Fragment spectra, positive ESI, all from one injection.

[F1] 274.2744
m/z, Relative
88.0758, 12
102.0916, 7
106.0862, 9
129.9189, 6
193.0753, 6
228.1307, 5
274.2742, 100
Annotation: Ion formula C16H36NO2+; adduct and structure open. Elutes at 7.2 min.
Possible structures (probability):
  Palmitic acid, CCCCCCCCCCCCCCCC(=O)O as [M+NH4]+ 30%
  Lauryldiethanolamine, CCCCCCCCCCCCN(CCO)CCO as [M+H]+ 30%
  other 40%
Annotated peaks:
  88.0758: C4H10NO+
  102.0916: C5H12NO+
  106.0862: C4H12NO2+
  274.2742: C16H36NO2+ (precursor)

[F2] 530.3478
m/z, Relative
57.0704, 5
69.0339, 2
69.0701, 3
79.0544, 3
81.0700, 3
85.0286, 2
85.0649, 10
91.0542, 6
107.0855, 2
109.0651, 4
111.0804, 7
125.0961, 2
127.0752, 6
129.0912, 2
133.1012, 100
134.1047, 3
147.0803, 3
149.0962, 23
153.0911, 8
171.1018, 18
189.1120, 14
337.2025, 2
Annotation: Ion formula C31H48NO6+; adduct and structure open. Likely class: Benzene and substituted derivatives. Elutes at 7.4 min.
Annotated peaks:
  57.0704: C4H9+
  85.0649: C5H9O+
  91.0542: C7H7+
  111.0804: C7H11O+
  127.0752: C7H11O2+
  133.1012: C10H13+
  149.0962: C10H13O+
  153.0911: C9H13O2+
  171.1018: C9H15O3+
  189.1120: C9H17O4+

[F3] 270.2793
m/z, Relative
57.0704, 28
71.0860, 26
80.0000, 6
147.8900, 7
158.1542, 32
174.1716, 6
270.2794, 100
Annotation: Ion C17H36NO+, likely [M+H]+ of C17H35NO; structure open. Elutes at 7.8 min.
Possible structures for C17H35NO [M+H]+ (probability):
  N,N-bis(2-ethylhexyl)formamide, CCCCC(CC)CN(C=O)CC(CC)CCCC 28%
  N,N-dioctylformamide, CCCCCCCCN(C=O)CCCCCCCC 6%
  N-octylnonanamide, CCCCCCCCNC(=O)CCCCCCCC 4%
  other 62%
Annotated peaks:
  57.0704: C4H9+
  71.0860: C5H11+
  158.1542: C9H20NO+
  270.2794: C17H36NO+ (precursor)

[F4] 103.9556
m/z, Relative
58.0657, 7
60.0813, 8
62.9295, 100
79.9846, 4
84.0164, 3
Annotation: Unassigned. Elutes at 8.6 min.

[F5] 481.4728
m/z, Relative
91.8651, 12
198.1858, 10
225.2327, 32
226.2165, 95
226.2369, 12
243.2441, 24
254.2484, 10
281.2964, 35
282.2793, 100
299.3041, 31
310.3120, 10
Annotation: Ion C30H61N2O2+, likely [M+H]+ of C30H60N2O2; structure open. Elutes at 9.8 min.
Possible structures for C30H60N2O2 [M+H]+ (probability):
  CCCCCCCCCCCCCCCC(=O)NCCNC(=O)CCCCCCCCCCC (in silico) 18%
  other 82%
Annotated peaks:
  198.1858: C12H24NO+
  225.2327: C14H29N2+
  226.2165: C14H28NO+
  243.2441: C14H31N2O+
  254.2484: C16H32NO+
  281.2964: C18H37N2+
  282.2793: C18H36NO+

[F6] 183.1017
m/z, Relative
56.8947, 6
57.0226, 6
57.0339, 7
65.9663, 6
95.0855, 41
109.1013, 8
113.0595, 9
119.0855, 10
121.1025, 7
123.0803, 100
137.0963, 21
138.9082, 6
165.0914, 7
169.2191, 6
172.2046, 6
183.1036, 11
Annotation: Ion C10H15O3+, likely [M+H]+ of C10H14O3; structure open. Elutes at 10.1 min.
Annotated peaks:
  57.0339: C3H5O+
  95.0855: C7H11+ loss of C3H4O3
  109.1013: C8H13+ loss of C2H2O3
  113.0595: C6H9O2+ loss of C4H6O
  119.0855: C9H11+ loss of CH2O2 + H2O
  123.0803: C8H11O+ loss of C2H4O2
  137.0963: C9H13O+ loss of CH2O2
  165.0914: C10H13O2+ loss of H2O
  183.1036: C10H15O3+ (precursor)

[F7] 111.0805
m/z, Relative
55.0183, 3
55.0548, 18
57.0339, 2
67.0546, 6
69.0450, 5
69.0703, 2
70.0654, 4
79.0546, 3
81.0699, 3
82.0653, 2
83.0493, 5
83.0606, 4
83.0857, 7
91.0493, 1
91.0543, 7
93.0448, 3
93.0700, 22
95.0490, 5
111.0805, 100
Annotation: Precursor ion composition C7H11O+; no structure assigned. Elutes at 10.4 min.
Annotated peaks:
  55.0183: C3H3O+ loss of C4H8
  55.0548: C4H7+ loss of C3H4O
  57.0339: C3H5O+ loss of C4H6
  67.0546: C5H7+ loss of C2H4O
  69.0703: C5H9+ loss of C2H2O
  79.0546: C6H7+ loss of CH4O
  81.0699: C6H9+ loss of CH2O
  83.0493: C5H7O+ loss of C2H4
  83.0857: C6H11+ loss of CO
  93.0700: C7H9+ loss of H2O
  95.0490: C6H7O+ loss of CH4
  111.0805: C7H11O+ (precursor)

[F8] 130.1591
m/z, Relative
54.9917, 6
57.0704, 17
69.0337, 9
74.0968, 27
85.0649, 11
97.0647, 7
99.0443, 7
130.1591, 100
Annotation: Ion formula C8H20N+; adduct and structure open. Likely class: Organonitrogen compounds. Elutes at 10.5 min.
Annotated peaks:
  57.0704: C4H9+ loss of C4H11N
  74.0968: C4H12N+ loss of C4H8
  130.1591: C8H20N+ (precursor)

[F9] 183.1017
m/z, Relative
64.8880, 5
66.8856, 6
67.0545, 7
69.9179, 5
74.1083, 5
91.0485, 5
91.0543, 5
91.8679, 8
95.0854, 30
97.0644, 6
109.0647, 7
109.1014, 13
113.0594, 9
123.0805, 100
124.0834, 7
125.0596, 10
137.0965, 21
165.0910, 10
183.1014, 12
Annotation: Ion C10H15O3+, likely [M+H]+ of C10H14O3; structure open. Elutes at 10.6 min.
Annotated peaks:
  67.0545: C5H7+
  91.0543: C7H7+ loss of C3H8O3
  95.0854: C7H11+ loss of C3H4O3
  97.0644: C6H9O+ loss of C4H6O2
  109.0647: C7H9O+ loss of C3H6O2
  109.1014: C8H13+ loss of C2H2O3
  113.0594: C6H9O2+ loss of C4H6O
  123.0805: C8H11O+ loss of C2H4O2
  125.0596: C7H9O2+ loss of C3H6O
  137.0965: C9H13O+ loss of CH2O2
  165.0910: C10H13O2+ loss of H2O
  183.1014: C10H15O3+ (precursor)

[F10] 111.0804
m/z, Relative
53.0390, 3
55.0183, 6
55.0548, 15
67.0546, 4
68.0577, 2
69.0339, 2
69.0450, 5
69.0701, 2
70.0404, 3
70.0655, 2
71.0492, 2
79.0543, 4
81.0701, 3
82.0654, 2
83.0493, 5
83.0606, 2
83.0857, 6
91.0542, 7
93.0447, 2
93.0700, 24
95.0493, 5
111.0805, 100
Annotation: Ion formula C7H11O+; adduct and structure open. Elutes at 11.0 min.
Annotated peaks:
  53.0390: C4H5+ loss of C3H6O
  55.0183: C3H3O+ loss of C4H8
  55.0548: C4H7+ loss of C3H4O
  67.0546: C5H7+ loss of C2H4O
  69.0339: C4H5O+ loss of C3H6
  69.0701: C5H9+ loss of C2H2O
  71.0492: C4H7O+ loss of C3H4
  79.0543: C6H7+ loss of CH4O
  81.0701: C6H9+ loss of CH2O
  83.0493: C5H7O+ loss of C2H4
  83.0857: C6H11+ loss of CO
  93.0700: C7H9+ loss of H2O
  95.0493: C6H7O+ loss of CH4
  111.0805: C7H11O+ (precursor)

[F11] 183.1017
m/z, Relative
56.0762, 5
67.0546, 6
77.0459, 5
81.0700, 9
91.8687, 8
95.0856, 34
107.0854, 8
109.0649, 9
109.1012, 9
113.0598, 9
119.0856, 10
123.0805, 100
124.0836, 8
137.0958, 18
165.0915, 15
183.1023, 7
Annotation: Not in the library, but it fragments like Cantharidin (CC12C(=O)OC(=O)C1(C)C1CCC2O1) offset by -13.9793 = +H2 -O. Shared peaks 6, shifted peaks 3. Ion C10H15O3+, neutral C10H14O3. The link is tentative. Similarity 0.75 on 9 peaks. Elutes at 11.1 min.
Annotated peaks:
  67.0546: C5H7+
  81.0700: C6H9+
  95.0856: C7H11+ loss of C3H4O3
  107.0854: C8H11+ loss of C2H4O3
  109.0649: C7H9O+ loss of C3H6O2
  109.1012: C8H13+ loss of C2H2O3
  119.0856: C9H11+ loss of CH2O2 + H2O
  123.0805: C8H11O+ loss of C2H4O2
  137.0958: C9H13O+ loss of CH2O2
  165.0915: C10H13O2+ loss of H2O
  183.1023: C10H15O3+ (precursor)

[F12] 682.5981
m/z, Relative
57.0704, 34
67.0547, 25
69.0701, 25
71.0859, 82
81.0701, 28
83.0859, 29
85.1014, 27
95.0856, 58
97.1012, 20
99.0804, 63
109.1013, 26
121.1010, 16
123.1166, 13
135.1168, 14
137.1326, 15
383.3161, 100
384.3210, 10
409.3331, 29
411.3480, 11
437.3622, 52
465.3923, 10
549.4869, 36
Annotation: Level 3: TG 38:1 | C41H76O6 | [M+NH4]+. Elutes at 11.1 min.
Annotated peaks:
  57.0704: C4H9+
  67.0547: C5H7+
  69.0701: C5H9+
  71.0859: C5H11+
  81.0701: C6H9+
  83.0859: C6H11+
  85.1014: C6H13+
  95.0856: C7H11+
  97.1012: C7H13+
  99.0804: C6H11O+
  109.1013: C8H13+
  121.1010: C9H13+
  123.1166: C9H15+
  135.1168: C10H15+
  137.1326: C10H17+
  383.3161: C23H43O4+
  411.3480: C25H47O4+
  437.3622: C27H49O4+
  549.4869: C35H65O4+

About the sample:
Sample origin: Pseudomonas psychrophila
Instrument: Q Exactive
Preparation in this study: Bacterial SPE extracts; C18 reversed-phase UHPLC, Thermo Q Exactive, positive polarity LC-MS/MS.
Method: C18 RP, positive, Q Exactive
Dataset: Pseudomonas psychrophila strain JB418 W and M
Keywords: bacteria, cheese culture
MassIVE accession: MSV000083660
